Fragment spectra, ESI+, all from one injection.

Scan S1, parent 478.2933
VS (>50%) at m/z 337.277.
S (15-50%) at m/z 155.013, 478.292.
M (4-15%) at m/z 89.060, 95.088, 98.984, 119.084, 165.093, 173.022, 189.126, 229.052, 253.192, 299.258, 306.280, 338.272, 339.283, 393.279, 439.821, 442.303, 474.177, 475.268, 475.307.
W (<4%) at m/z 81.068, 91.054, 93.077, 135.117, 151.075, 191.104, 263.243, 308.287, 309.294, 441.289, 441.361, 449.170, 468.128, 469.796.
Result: Fragments are those of a lysophosphatidylethanolamine. Mass fits LPE 18:2, C23H44NO7P, as [M+H]+. It comes off at 4.1 min.
Peak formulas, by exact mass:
- 478.292 C23H45NO7P+ precursor
- 393.279 C20H42O5P+ (loss of C3H3NO2)
- 306.280 C20H36NO+
- 299.258 C18H35O3+
- 173.022 C3H10O6P+
- 98.984 H4O4P+
- 89.060 C4H9O2+

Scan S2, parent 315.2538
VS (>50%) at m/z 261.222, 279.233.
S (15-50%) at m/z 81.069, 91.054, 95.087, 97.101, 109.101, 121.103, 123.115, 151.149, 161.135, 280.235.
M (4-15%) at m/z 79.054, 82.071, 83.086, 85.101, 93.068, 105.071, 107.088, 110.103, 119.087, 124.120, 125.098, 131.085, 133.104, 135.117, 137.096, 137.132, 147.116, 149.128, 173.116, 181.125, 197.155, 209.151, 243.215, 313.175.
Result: Composition C18H35O4+; not identified further. (p = 1.00). It comes off at 3.5 min.
Peak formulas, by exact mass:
- 279.233 C18H31O2+ (loss of 2 H2O)
- 261.222 C18H29O+ (loss of 3 H2O)
- 197.155 C12H21O2+
- 151.149 C11H19+
- 137.096 C9H13O+
- 135.117 C10H15+
- 131.085 C10H11+
- 109.101 C8H13+
- 105.071 C8H9+
- 97.101 C7H13+
- 95.087 C7H11+
- 91.054 C7H7+
- 85.101 C6H13+
- 83.086 C6H11+
- 81.069 C6H9+
- 79.054 C6H7+

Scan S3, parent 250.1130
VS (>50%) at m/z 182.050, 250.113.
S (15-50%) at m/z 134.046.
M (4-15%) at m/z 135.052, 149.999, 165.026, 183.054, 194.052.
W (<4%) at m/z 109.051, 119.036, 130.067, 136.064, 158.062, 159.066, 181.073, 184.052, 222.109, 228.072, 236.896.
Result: Likely formula C11H15N5S ([M+H]+, ion C11H16N5S+). (p = 0.96). It comes off at 3.1 min.
Peak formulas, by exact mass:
- 250.113 C11H16N5S+ precursor
- 182.050 C6H8N5S+ (loss of C5H8)
- 134.046 C5H4N5+
Structure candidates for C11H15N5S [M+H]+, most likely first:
- N-(3-methylbut-2-enyl)-2-methylsulfanyl-7H-purin-6-amine, CSc1nc(NCC=C(C)C)c2[nH]cnc2n1 (0.34)
- none of these (0.66)

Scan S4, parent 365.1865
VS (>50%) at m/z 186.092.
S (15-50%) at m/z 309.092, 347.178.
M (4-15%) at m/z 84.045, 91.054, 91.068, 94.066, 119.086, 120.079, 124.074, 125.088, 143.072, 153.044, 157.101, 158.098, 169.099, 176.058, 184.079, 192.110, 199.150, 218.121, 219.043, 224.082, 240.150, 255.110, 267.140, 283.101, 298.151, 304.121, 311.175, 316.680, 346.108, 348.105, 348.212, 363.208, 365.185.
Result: Likely formula C22H24N2O3 ([M+H]+, ion C22H25N2O3+). (p = 0.90). It comes off at 3.0 min.
Peak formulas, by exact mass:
- 365.185 C22H25N2O3+ precursor
- 347.178 C22H23N2O2+ (loss of H2O)
- 311.175 C19H23N2O2+ (loss of C3H2O)
- 267.140 C18H19O2+ (loss of C4H6N2O)
- 186.092 C12H12NO+
- 169.099 C8H13N2O2+
- 158.098 C11H12N+
- 157.101 C12H13+
- 119.086 C9H11+
- 94.066 C6H8N+
- 91.054 C7H7+
- 84.045 C4H6NO+

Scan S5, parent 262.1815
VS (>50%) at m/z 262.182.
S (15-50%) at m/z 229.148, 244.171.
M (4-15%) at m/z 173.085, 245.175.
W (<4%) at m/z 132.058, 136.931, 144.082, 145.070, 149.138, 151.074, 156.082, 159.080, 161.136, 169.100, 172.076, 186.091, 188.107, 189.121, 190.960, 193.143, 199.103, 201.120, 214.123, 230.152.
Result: Likely formula C16H23NO2 ([M+H]+, ion C16H24NO2+). (p = 0.92). It comes off at 4.1 min.
Peak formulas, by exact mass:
- 262.182 C16H24NO2+ precursor
- 244.171 C16H22NO+ (loss of H2O)
- 229.148 C15H19NO+•
- 214.123 C14H16NO+ (loss of C2H8O)
- 188.107 C12H14NO+ (loss of C4H10O)
- 173.085 C11H11NO+•

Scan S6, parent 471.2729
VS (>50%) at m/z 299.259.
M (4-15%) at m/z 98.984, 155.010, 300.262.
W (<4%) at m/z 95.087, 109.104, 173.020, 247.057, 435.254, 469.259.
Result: Lipid LPG 15:0 (C21H43O9P, [M+H]+); chains and positions are not fixed. (p = 0.94). It comes off at 3.7 min.
Peak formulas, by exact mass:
- 299.259 C18H35O3+
- 155.010 C3H8O5P+
- 98.984 H4O4P+

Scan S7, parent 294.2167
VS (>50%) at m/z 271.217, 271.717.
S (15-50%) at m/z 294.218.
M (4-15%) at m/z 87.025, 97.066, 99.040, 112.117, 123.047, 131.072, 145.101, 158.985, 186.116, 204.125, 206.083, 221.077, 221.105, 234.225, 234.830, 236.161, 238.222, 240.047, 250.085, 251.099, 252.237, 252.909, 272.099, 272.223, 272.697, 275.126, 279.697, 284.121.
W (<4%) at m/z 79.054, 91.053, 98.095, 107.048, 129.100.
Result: No annotation. It comes off at 2.9 min.

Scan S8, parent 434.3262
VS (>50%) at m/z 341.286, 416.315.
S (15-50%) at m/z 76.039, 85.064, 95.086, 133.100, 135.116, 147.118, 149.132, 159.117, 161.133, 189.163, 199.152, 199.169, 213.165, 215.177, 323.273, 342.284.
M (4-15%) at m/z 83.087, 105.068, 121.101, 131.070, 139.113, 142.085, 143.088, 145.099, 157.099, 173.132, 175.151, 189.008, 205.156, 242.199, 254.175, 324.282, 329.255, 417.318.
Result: Composition C26H44NO4+; not identified further. (p = 1.00). It comes off at 3.9 min.
Peak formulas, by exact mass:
- 416.315 C26H42NO3+ (loss of H2O)
- 341.286 C24H37O+ (loss of C2H7NO3)
- 324.282 C24H36+•
- 323.273 C24H35+
- 254.175 C14H24NO3+
- 213.165 C16H21+
- 173.132 C13H17+
- 161.133 C12H17+
- 159.117 C12H15+
- 149.132 C11H17+
- 147.118 C11H15+
- 139.113 C9H15O+
- 131.070 C6H11O3+
- 121.101 C9H13+
- 95.086 C7H11+
- 85.064 C5H9O+
- 76.039 C2H6NO2+

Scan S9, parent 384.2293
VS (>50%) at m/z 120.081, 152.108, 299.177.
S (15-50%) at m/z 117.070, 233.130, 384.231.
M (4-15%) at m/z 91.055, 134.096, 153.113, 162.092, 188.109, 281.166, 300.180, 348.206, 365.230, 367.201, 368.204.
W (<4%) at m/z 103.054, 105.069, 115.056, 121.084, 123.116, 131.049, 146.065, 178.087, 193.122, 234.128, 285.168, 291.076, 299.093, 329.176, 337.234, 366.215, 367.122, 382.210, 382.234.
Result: Likely formula C22H29N3O3 ([M+H]+, ion C22H30N3O3+). Likely class: Carboxylic acids and derivatives. (p = 0.98). It comes off at 2.8 min.
Peak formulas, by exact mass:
- 384.231 C22H30N3O3+ precursor
- 367.201 C22H27N2O3+ (loss of NH3)
- 348.206 C22H26N3O+ (loss of 2 H2O)
- 299.177 C18H23N2O2+ (loss of C4H7NO)
- 281.166 C18H21N2O+
- 233.130 C13H17N2O2+
- 188.109 C12H14NO+
- 162.092 C10H12NO+
- 152.108 C9H14NO+
- 134.096 C9H12N+
- 120.081 C8H10N+
- 117.070 C9H9+
- 91.055 C7H7+
Structure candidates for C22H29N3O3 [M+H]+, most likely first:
- NCCCC(=O)NC(Cc1ccccc1)C(=O)NC(CO)Cc1ccccc1 (in silico) (0.13)
- none of these (0.87)

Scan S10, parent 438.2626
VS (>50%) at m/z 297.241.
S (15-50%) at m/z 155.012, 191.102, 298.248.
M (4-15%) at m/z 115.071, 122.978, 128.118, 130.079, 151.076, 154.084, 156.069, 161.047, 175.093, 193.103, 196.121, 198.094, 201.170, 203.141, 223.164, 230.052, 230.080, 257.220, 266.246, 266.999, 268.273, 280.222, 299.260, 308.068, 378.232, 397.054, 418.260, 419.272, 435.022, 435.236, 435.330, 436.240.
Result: Lipid: LPE 15:1 (C20H40NO7P, [M+H]+). It comes off at 3.7 min.
Peak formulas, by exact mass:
- 299.260 C18H35O3+
- 230.080 C6H17NO6P+
- 193.103 C15H13+
- 151.076 C9H11O2+

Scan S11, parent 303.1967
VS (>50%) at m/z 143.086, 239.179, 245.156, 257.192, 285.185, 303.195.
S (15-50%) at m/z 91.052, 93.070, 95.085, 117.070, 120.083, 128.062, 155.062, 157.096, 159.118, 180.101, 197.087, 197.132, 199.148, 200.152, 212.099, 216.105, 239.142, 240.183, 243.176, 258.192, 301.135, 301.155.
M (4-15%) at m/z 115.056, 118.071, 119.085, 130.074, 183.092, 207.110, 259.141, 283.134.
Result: Composition C19H27O3+; not identified further. (p = 1.00). It comes off at 2.9 min.
Peak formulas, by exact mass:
- 303.195 C19H27O3+ precursor
- 285.185 C19H25O2+ (loss of H2O)
- 257.192 C18H25O+ (loss of CH2O2)
- 245.156 C16H21O2+ (loss of C3H6O)
- 243.176 C17H23O+ (loss of C2H4O2)
- 239.179 C18H23+ (loss of CH2O2 + H2O)
- 199.148 C15H19+
- 197.132 C15H17+
- 159.118 C12H15+
- 143.086 C11H11+
- 128.062 C10H8+•
- 117.070 C9H9+
- 95.085 C7H11+
- 93.070 C7H9+

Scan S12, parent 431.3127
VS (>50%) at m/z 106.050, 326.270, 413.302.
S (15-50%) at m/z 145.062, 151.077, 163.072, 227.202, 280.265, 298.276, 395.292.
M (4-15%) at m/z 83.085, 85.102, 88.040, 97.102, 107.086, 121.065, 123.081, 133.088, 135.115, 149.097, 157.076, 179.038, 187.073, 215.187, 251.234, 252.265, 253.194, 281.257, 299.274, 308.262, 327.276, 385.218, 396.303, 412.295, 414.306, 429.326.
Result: Likely formula C22H42N2O6 ([M+H]+, ion C22H43N2O6+). (p = 0.96). It comes off at 4.3 min.
Peak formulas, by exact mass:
- 413.302 C22H41N2O5+ (loss of H2O)
- 395.292 C22H39N2O4+ (loss of 2 H2O)
- 326.270 C19H36NO3+
- 298.276 C18H36NO2+
- 280.265 C18H34NO+
- 227.202 C14H27O2+
- 163.072 C5H11N2O4+
- 157.076 C10H9N2+
- 149.097 C10H13O+
- 145.062 C5H9N2O3+
- 123.081 C8H11O+
- 121.065 C8H9O+
- 107.086 C8H11+
- 106.050 C3H8NO3+
- 97.102 C7H13+
- 88.040 C3H6NO2+
- 85.102 C6H13+
- 83.085 C6H11+
Structure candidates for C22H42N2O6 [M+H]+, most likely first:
- N-3-hydroxy-13-methyl-hexadecanoyl glycyl-serine, CC(C)CCCCCCCCCCCC(O)CC(=O)NCC(=O)NC(CO)C(=O)O (0.46)
- CCCCCCCCCCCCCCC(O)CC(=O)NCC(=O)NC(CO)C(=O)O (in silico) (0.04)
- none of these (0.50)

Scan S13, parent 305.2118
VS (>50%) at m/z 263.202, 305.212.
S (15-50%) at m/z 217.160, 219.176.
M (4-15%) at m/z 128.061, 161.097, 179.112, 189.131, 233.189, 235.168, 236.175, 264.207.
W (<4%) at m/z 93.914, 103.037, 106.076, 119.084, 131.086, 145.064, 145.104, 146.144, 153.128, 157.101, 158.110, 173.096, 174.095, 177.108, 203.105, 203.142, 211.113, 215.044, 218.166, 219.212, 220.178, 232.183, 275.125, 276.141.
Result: Composition C19H29O3+; not identified further. (p = 0.98). It comes off at 4.5 min.
Peak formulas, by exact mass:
- 305.212 C19H29O3+ precursor
- 263.202 C17H27O2+ (loss of C2H2O)
- 219.212 C16H27+ (loss of C3H2O3)
- 219.176 C15H23O+ (loss of C4H6O2)
- 217.160 C15H21O+ (loss of C4H8O2)
- 161.097 C11H13O+

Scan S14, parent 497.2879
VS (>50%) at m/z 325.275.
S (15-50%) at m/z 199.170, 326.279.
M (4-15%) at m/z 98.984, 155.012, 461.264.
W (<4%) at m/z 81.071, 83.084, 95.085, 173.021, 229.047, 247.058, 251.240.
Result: Likely formula C23H45O9P ([M+H]+, ion C23H46O9P+). (p = 0.97). It comes off at 3.9 min.
Peak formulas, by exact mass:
- 325.275 C20H37O3+
- 199.170 C12H23O2+
- 98.984 H4O4P+

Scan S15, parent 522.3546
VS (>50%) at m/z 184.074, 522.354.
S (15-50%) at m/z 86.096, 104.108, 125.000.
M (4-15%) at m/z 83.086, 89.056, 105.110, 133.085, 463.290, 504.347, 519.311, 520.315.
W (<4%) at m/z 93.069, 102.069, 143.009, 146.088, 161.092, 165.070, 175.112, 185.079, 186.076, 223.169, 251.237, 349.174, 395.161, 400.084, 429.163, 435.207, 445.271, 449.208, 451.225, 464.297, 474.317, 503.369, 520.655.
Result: Level 3: LPC 18:1 | C26H52NO7P | [M+H]+. The chain is known only by its carbons and double bonds. It comes off at 4.6 min.
Peak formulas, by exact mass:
- 522.354 C26H53NO7P+ precursor
- 504.347 C26H51NO6P+ (loss of H2O)
- 251.237 C17H31O+
- 184.074 C5H15NO4P+
- 175.112 C12H15O+
- 125.000 C2H6O4P+
- 104.108 C5H14NO+
- 93.069 C7H9+
- 86.096 C5H12N+
- 83.086 C6H11+

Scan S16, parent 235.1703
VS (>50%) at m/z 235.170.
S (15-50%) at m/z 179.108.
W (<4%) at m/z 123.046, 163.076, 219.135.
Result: C15H22O2, seen as [M+H]+; assigned to 3,5-Ditert-butyl-4-hydroxybenzaldehyde, CC(C)(C)c1cc(C=O)cc(C(C)(C)C)c1O. (p = 0.90). It comes off at 4.6 min.
Peak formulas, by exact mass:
- 235.170 C15H23O2+ precursor
- 179.108 C11H15O2+ from *c1cc(C=O)cc(C(C)(C)C)c1O
- 163.076 C10H11O2+ (loss of C5H12)
Structure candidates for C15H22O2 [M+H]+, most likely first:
- 3,5-Ditert-butyl-4-hydroxybenzaldehyde, CC(C)(C)c1cc(C=O)cc(C(C)(C)C)c1O (0.90)
- 3,5-Di-tert-butylsalicylaldehyde, CC(C)(C)c1cc(C=O)c(O)c(C(C)(C)C)c1 (0.05)
- none of these (0.05)

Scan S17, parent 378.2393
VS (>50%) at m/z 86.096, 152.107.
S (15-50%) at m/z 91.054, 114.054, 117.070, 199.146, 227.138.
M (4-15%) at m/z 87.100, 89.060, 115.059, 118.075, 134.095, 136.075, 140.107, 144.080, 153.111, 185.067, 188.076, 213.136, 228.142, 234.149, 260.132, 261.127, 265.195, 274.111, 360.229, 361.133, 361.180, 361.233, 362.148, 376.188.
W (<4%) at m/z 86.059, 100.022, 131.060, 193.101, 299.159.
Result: Likely formula C20H31N3O4 ([M+H]+, ion C20H32N3O4+). Likely class: Carboxylic acids and derivatives. (p = 0.97). It comes off at 2.7 min.
Peak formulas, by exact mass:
- 360.229 C20H30N3O3+ (loss of H2O)
- 234.149 C14H20NO2+
- 227.138 C11H19N2O3+
- 199.146 C10H19N2O2+
- 152.107 C9H14NO+
- 140.107 C8H14NO+
- 136.075 C8H10NO+
- 117.070 C9H9+
- 114.054 C5H8NO2+
- 91.054 C7H7+
- 86.096 C5H12N+

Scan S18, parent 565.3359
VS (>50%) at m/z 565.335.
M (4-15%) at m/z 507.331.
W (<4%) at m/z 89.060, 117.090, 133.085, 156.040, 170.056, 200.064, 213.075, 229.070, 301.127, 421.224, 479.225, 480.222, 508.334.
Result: Likely formula C29H50O9 ([M+Na]+, ion C29H50NaO9+). (p = 0.94). It comes off at 4.7 min.
Peak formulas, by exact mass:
- 565.335 C29H50NaO9+ precursor
- 479.225 C23H36NaO9+ (loss of C6H14)
- 301.127 C12H22NaO7+
- 89.060 C4H9O2+
Structure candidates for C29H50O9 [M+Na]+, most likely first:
- CCCCCCC(C)(C)c1ccc(OCCOCCOCCOCCOCCOCCOCC(=O)O)cc1 (in silico) (0.09)
- CCC(C)CCC(CC)c1ccc(OCCOCCOCCOCCOCCOCCOCC(=O)O)cc1 (0.05)
- none of these (0.86)

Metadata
Sample origin: Homo sapiens
Acquired on: maXis
Material: feces (swab extract)
Extract: 90% ethanol
Study: AMG 500 09202016
Keywords: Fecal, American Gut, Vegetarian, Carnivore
